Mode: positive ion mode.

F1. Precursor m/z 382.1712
84.0450:300 (C4H6NO+); 98.0606:198 (C5H8NO+); 111.0445:215 (C6H7O2+); 126.0552:630 (C6H8NO2+); 138.0551:999 (C7H8NO2+); 144.0657:427 (C6H10NO3+); 168.0654:283 (C8H10NO3+); 170.0813:383 (C8H12NO3+); 186.0762:432 (C8H12NO4+); 204.0868:587 (C8H14NO5+)
Result: Ion C15H28NO10+, likely [M+H]+ of C15H27NO10; structure open. Likely class: Organooxygen compounds. Confidence 0.96. RT 55 s.

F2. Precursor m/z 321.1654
134.0603:910 (C8H8NO+); 138.0553:451 (C7H8NO2+); 152.0708:507 (C8H10NO2+); 193.0977:615 (C10H13N2O2+); 194.0815:891 (C10H12NO3+); 235.1083:673 (C12H15N2O3+); 253.1183:629 (C12H17N2O4+); 271.1293:495 (C12H19N2O5+); 289.1401:999 (C12H21N2O6+); 303.1585:441
Result: Ion C13H25N2O7+, likely [M+H]+ of C13H24N2O7; structure open. Confidence 0.87. RT 56 s.

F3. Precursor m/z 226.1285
85.0291:999 (C4H5O2+); 87.0447:199 (C4H7O2+); 97.0290:256 (C5H5O2+); 99.0446:561 (C5H7O2+); 109.0289:246 (C6H5O2+); 127.0393:779 (C6H7O3+); 141.0547:377 (C7H9O3+); 145.0497:563 (C6H9O4+); 159.0654:850 (C7H11O4+); 177.0759:619 (C7H13O5+)
Result: Ion C8H20NO6+, likely [M+NH4]+ of C8H16O6; structure open. Likely class: Organooxygen compounds. Confidence 1.00. RT 56 s.

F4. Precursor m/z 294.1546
83.0498:196 (C5H7O+); 110.0607:139 (C6H8NO+); 111.0444:359 (C6H7O2+); 126.0554:142 (C6H8NO2+); 128.0708:263 (C6H10NO2+); 134.0814:154 (C5H12NO3+); 144.0658:183 (C6H10NO3+); 226.1078:137 (C11H16NO4+); 244.1179:404 (C11H18NO5+); 262.1287:999 (C11H20NO6+)
Result: Ion C12H24NO7+, likely [M+H]+ of C12H23NO7; structure open. Likely class: Organooxygen compounds. Confidence 0.97. RT 56 s.

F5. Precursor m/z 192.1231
84.0450:313 (C4H6NO+); 86.0607:164 (C4H8NO+); 97.0654:165 (C6H9O+); 98.0606:365 (C5H8NO+); 99.0446:999 (C5H7O2+); 118.0866:393 (C5H12NO2+); 142.0864:157 (C7H12NO2+); 143.0704:204 (C7H11O3+); 160.0969:731 (C7H14NO3+); 192.1233:365 (C8H18NO4+ (precursor))
Result: Composition C8H18NO4+; not identified further. Confidence 1.00. RT 56 s.

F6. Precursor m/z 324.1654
84.0450:82 (C4H6NO+); 87.0447:154 (C4H7O2+); 98.0605:109 (C5H8NO+); 116.0710:196 (C5H10NO2+); 130.0865:767 (C6H12NO2+); 146.0813:355 (C6H12NO3+); 256.1173:77; 274.1286:289 (C12H20NO6+); 292.1391:999 (C12H22NO7+); 306.1567:94 (C13H24NO7+)
Result: Composition C13H26NO8+; not identified further. Likely class: Organooxygen compounds. Confidence 1.00. RT 58 s.

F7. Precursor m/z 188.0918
83.0498:370 (C5H7O+); 84.0450:999 (C4H6NO+); 85.0290:608 (C4H5O2+); 110.0604:193 (C6H8NO+); 111.0444:705 (C6H7O2+); 126.0552:377 (C6H8NO2+); 128.0708:898 (C6H10NO2+); 146.0813:179 (C6H12NO3+); 170.0813:286 (C8H12NO3+); 188.0920:196 (C8H14NO4+ (precursor))
Result: Composition C8H14NO4+; not identified further. Likely class: Organooxygen compounds. Possibly formed in the source. Confidence 1.00. RT 59 s.

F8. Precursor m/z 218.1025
84.0451:442 (C4H6NO+); 96.0450:164 (C5H6NO+); 98.0606:510 (C5H8NO+); 126.0553:716 (C6H8NO2+); 138.0551:999 (C7H8NO2+); 140.0708:579 (C7H10NO2+); 144.0658:220 (C6H10NO3+); 158.0814:154 (C7H12NO3+); 168.0654:171 (C8H10NO3+); 182.0814:150 (C9H12NO3+)
Result: Composition C9H16NO5+; not identified further. Confidence 1.00. RT 59 s.

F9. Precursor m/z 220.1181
83.0498:390 (C5H7O+); 84.0450:280 (C4H6NO+); 85.0290:945 (C4H5O2+); 111.0444:897 (C6H7O2+); 126.0552:326 (C6H8NO2+); 128.0708:999 (C6H10NO2+); 129.0548:330 (C6H9O3+); 146.0813:339 (C6H12NO3+); 170.0813:820 (C8H12NO3+); 188.0919:621 (C8H14NO4+)
Result: Ion C9H18NO5+, likely [M+H]+ of C9H17NO5; structure open. Confidence 0.98. RT 60 s.

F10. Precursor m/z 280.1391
111.0445:152 (C6H7O2+); 126.0552:413 (C6H8NO2+); 144.0657:127 (C6H10NO3+); 146.0813:150 (C6H12NO3+); 152.0709:107 (C8H10NO2+); 168.0657:177 (C8H10NO3+); 170.0812:160 (C8H12NO3+); 212.0921:168 (C10H14NO4+); 230.1024:380 (C10H16NO5+); 248.1129:999 (C10H18NO6+)
Result: Composition C11H22NO7+; not identified further. Confidence 0.95. RT 60 s.

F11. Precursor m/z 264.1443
83.0498:502 (C5H7O+); 84.0450:398 (C4H6NO+); 85.0291:431 (C4H5O2+); 104.0711:627 (C4H10NO2+); 111.0444:726 (C6H7O2+); 126.0552:748 (C6H8NO2+); 128.0708:396 (C6H10NO2+); 129.0548:373 (C6H9O3+); 214.1076:367 (C10H16NO4+); 232.1180:999 (C10H18NO5+)
Result: Composition C11H22NO6+; not identified further. Confidence 0.91. RT 61 s.

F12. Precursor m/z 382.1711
84.0450:124 (C4H6NO+); 96.0450:93 (C5H6NO+); 97.0291:47 (C5H5O2+); 98.0605:108 (C5H8NO+); 126.0553:437 (C6H8NO2+); 138.0551:999 (C7H8NO2+); 144.0657:394 (C6H10NO3+); 168.0657:260 (C8H10NO3+); 186.0763:435 (C8H12NO4+); 204.0868:489 (C8H14NO5+)
Result: Ion C15H28NO10+, likely [M+H]+ of C15H27NO10; structure open. Confidence 0.99. RT 61 s.

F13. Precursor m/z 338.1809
84.0452:184 (C4H6NO+); 98.0606:238 (C5H8NO+); 121.0287:626 (C7H5O2+); 126.0552:227 (C6H8NO2+); 142.0866:167 (C7H12NO2+); 144.1023:268 (C7H14NO2+); 160.0971:999 (C7H14NO3+); 181.0497:362 (C9H9O4+); 288.1081:256; 306.1551:654 (C13H24NO7+)
Result: Ion C14H28NO8+, likely [M+H]+ of C14H27NO8; structure open. Likely class: Organooxygen compounds. Confidence 0.95. RT 62 s.

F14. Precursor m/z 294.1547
83.0498:118 (C5H7O+); 111.0445:176 (C6H7O2+); 128.0709:237 (C6H10NO2+); 140.0707:147 (C7H10NO2+); 144.0658:114 (C6H10NO3+); 152.0706:108 (C8H10NO2+); 160.0971:160 (C7H14NO3+); 226.1074:124 (C11H16NO4+); 244.1180:434 (C11H18NO5+); 262.1288:999 (C11H20NO6+)
Result: Ion C12H24NO7+, likely [M+H]+ of C12H23NO7; structure open. Likely class: Organooxygen compounds. Confidence 0.98. RT 62 s.

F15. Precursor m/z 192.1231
84.0452:237 (C4H6NO+); 86.0607:163 (C4H8NO+); 87.0448:163 (C4H7O2+); 97.0654:263 (C6H9O+); 98.0606:323 (C5H8NO+); 99.0446:647 (C5H7O2+); 118.0866:578 (C5H12NO2+); 142.0865:259 (C7H12NO2+); 160.0971:999 (C7H14NO3+); 192.1231:531 (C8H18NO4+ (precursor))
Result: Composition C8H18NO4+; not identified further. Confidence 1.00. RT 63 s.

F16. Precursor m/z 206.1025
97.0289:251 (C5H5O2+); 98.0606:112 (C5H8NO+); 99.0445:204 (C5H7O2+); 113.0601:127 (C6H9O2+); 114.0553:831 (C5H8NO2+); 118.0866:351 (C5H12NO2+); 126.0552:161 (C6H8NO2+); 156.0656:999 (C7H10NO3+); 174.0764:108 (C7H12NO4+); 174.1125:204
Result: Composition C8H16NO5+; not identified further. Confidence 1.00. RT 63 s.

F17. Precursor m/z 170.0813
82.0658:231 (C5H8N+); 83.0498:604 (C5H7O+); 84.0450:471 (C4H6NO+); 86.0606:130 (C4H8NO+); 98.0605:124 (C5H8NO+); 110.0605:356 (C6H8NO+); 111.0445:794 (C6H7O2+); 128.0709:999 (C6H10NO2+); 152.0707:119 (C8H10NO2+); 170.0817:132 (C8H12NO3+ (precursor))
Result: Composition C8H12NO3+; not identified further. Possibly formed in the source. Confidence 1.00. RT 64 s.

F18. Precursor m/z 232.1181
83.0498:335 (C5H7O+); 84.0451:685 (C4H6NO+); 85.0290:322 (C4H5O2+); 98.0606:814 (C5H8NO+); 111.0445:815 (C6H7O2+); 126.0552:755 (C6H8NO2+); 128.0708:295 (C6H10NO2+); 129.0548:267 (C6H9O3+); 140.0707:999 (C7H10NO2+); 232.1163:307 (C10H18NO5+ (precursor))
Result: Composition C10H18NO5+; not identified further. Confidence 1.00. RT 64 s.

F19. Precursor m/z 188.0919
82.0658:108 (C5H8N+); 83.0498:313 (C5H7O+); 84.0450:620 (C4H6NO+); 86.0607:108 (C4H8NO+); 110.0604:190 (C6H8NO+); 111.0444:534 (C6H7O2+); 126.0552:430 (C6H8NO2+); 128.0708:999 (C6H10NO2+); 146.0813:162 (C6H12NO3+); 170.0813:353 (C8H12NO3+)
Result: Composition C8H14NO4+; not identified further. Likely class: Organooxygen compounds. Possibly formed in the source. Confidence 1.00. RT 65 s.

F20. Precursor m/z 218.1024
84.0451:396 (C4H6NO+); 96.0449:150 (C5H6NO+); 98.0606:202 (C5H8NO+); 111.0445:129 (C6H7O2+); 126.0553:592 (C6H8NO2+); 138.0551:999 (C7H8NO2+); 140.0708:226 (C7H10NO2+); 158.0814:194 (C7H12NO3+); 168.0657:158 (C8H10NO3+); 182.0813:184 (C9H12NO3+)
Result: Composition C9H16NO5+; not identified further. Possibly formed in the source. Confidence 1.00. RT 65 s.

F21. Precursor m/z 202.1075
83.0498:577 (C5H7O+); 84.0451:669 (C4H6NO+); 97.0654:523 (C6H9O+); 99.0446:999 (C5H7O2+); 111.0445:532 (C6H7O2+); 124.0760:839 (C7H10NO+); 125.0600:987 (C7H9O2+); 128.0708:706 (C6H10NO2+); 142.0864:922 (C7H12NO2+); 202.1074:676 (C9H16NO4+ (precursor))
Result: Composition C9H16NO4+; not identified further. Confidence 1.00. RT 65 s.

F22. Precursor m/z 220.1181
83.0498:219 (C5H7O+); 84.0450:302 (C4H6NO+); 110.0604:251 (C6H8NO+); 111.0445:500 (C6H7O2+); 126.0552:390 (C6H8NO2+); 128.0708:984 (C6H10NO2+); 146.0813:162 (C6H12NO3+); 152.0707:130 (C8H10NO2+); 170.0813:999 (C8H12NO3+); 188.0919:340 (C8H14NO4+)
Result: Composition C9H18NO5+; not identified further. Likely class: Organooxygen compounds. Confidence 1.00. RT 66 s.

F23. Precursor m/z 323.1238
110.0605:75 (C6H8NO+); 259.1056:61 (C11H17NO6+•); 261.1237:73 (C14H17N2O3+); 277.1180:101 (C14H17N2O4+); 291.0977:135 (C14H15N2O5+); 305.1133:328 (C15H17N2O5+); 305.1464:81; 306.0990:60 (C15H16NO6+); 306.1414:61; 323.1244:999 (C15H19N2O6+ (precursor))
Result: Composition C15H19N2O6+; not identified further. Confidence 0.94. RT 67 s.

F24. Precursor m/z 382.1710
84.0450:83 (C4H6NO+); 96.0450:54 (C5H6NO+); 98.0607:72 (C5H8NO+); 111.0444:60 (C6H7O2+); 126.0552:307 (C6H8NO2+); 138.0551:999 (C7H8NO2+); 144.0657:210 (C6H10NO3+); 168.0657:242 (C8H10NO3+); 186.0764:300 (C8H12NO4+); 204.0869:411 (C8H14NO5+)
Result: Ion C15H28NO10+, likely [M+H]+ of C15H27NO10; structure open. Likely class: Organooxygen compounds. Confidence 0.98. RT 67 s.

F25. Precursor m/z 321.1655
135.0445:343 (C8H7O2+); 167.0819:319 (C8H11N2O2+); 176.0705:338 (C10H10NO2+); 177.0660:354; 193.0979:716 (C10H13N2O2+); 194.0813:583 (C10H12NO3+); 235.1081:999 (C12H15N2O3+); 253.1185:835 (C12H17N2O4+); 271.1290:804 (C12H19N2O5+); 289.1404:989 (C12H21N2O6+)
Result: Ion C13H25N2O7+, likely [M+H]+ of C13H24N2O7; structure open. Confidence 0.91. RT 68 s.

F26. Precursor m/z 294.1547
83.0499:224 (C5H7O+); 111.0445:228 (C6H7O2+); 128.0708:133 (C6H10NO2+); 134.0604:195 (C8H8NO+); 138.0550:312 (C7H8NO2+); 144.0657:193 (C6H10NO3+); 196.0606:163 (C9H10NO4+); 212.0919:164 (C10H14NO4+); 244.1179:376 (C11H18NO5+); 262.1288:999 (C11H20NO6+)
Result: Ion C12H24NO7+, likely [M+H]+ of C12H23NO7; structure open. Likely class: Organooxygen compounds. Confidence 0.98. RT 69 s.

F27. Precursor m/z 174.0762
86.0606:99 (C4H8NO+); 96.0450:107 (C5H6NO+); 97.0653:98 (C6H9O+); 100.0398:500 (C4H6NO2+); 114.0554:192 (C5H8NO2+); 128.0708:224 (C6H10NO2+); 132.0657:999 (C5H10NO3+); 142.0500:326 (C6H8NO3+); 156.0656:117 (C7H10NO3+); 174.0763:116 (C7H12NO4+ (precursor))
Result: Ion C7H12NO4+, likely [M+H]+ of C7H11NO4; structure open. Confidence 0.91. RT 69 s.

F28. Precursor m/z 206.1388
88.0763:495 (C4H10NO+); 97.0653:355 (C6H9O+); 98.0606:295 (C5H8NO+); 99.0446:592 (C5H7O2+); 112.0761:336 (C6H10NO+); 113.0601:320 (C6H9O2+); 118.0866:810 (C5H12NO2+); 132.1021:406 (C6H14NO2+); 174.1127:680 (C8H16NO3+); 206.1387:999 (C9H20NO4+ (precursor))
Result: Composition C9H20NO4+; not identified further. Confidence 0.94. RT 70 s.

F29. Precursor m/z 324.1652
87.0447:300 (C4H7O2+); 88.0763:94 (C4H10NO+); 98.0605:157 (C5H8NO+); 116.0709:101 (C5H10NO2+); 127.0393:85 (C6H7O3+); 130.0865:768 (C6H12NO2+); 146.0811:134 (C6H12NO3+); 260.1123:123; 274.1284:130 (C12H20NO6+); 292.1389:999 (C12H22NO7+)
Result: Ion C13H26NO8+, likely [M+H]+ of C13H25NO8; structure open. Likely class: Organooxygen compounds. Confidence 0.98. RT 70 s.

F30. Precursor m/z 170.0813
82.0658:188 (C5H8N+); 83.0498:395 (C5H7O+); 84.0450:181 (C4H6NO+); 86.0607:106 (C4H8NO+); 98.0606:88 (C5H8NO+); 110.0605:269 (C6H8NO+); 111.0445:769 (C6H7O2+); 128.0708:999 (C6H10NO2+); 152.0708:83 (C8H10NO2+); 170.0814:120 (C8H12NO3+ (precursor))
Result: Composition C8H12NO3+; not identified further. Possibly formed in the source. Confidence 1.00. RT 70 s.

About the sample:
Source given for the study: environmental samples
Instrument: Q Exactive
Preparation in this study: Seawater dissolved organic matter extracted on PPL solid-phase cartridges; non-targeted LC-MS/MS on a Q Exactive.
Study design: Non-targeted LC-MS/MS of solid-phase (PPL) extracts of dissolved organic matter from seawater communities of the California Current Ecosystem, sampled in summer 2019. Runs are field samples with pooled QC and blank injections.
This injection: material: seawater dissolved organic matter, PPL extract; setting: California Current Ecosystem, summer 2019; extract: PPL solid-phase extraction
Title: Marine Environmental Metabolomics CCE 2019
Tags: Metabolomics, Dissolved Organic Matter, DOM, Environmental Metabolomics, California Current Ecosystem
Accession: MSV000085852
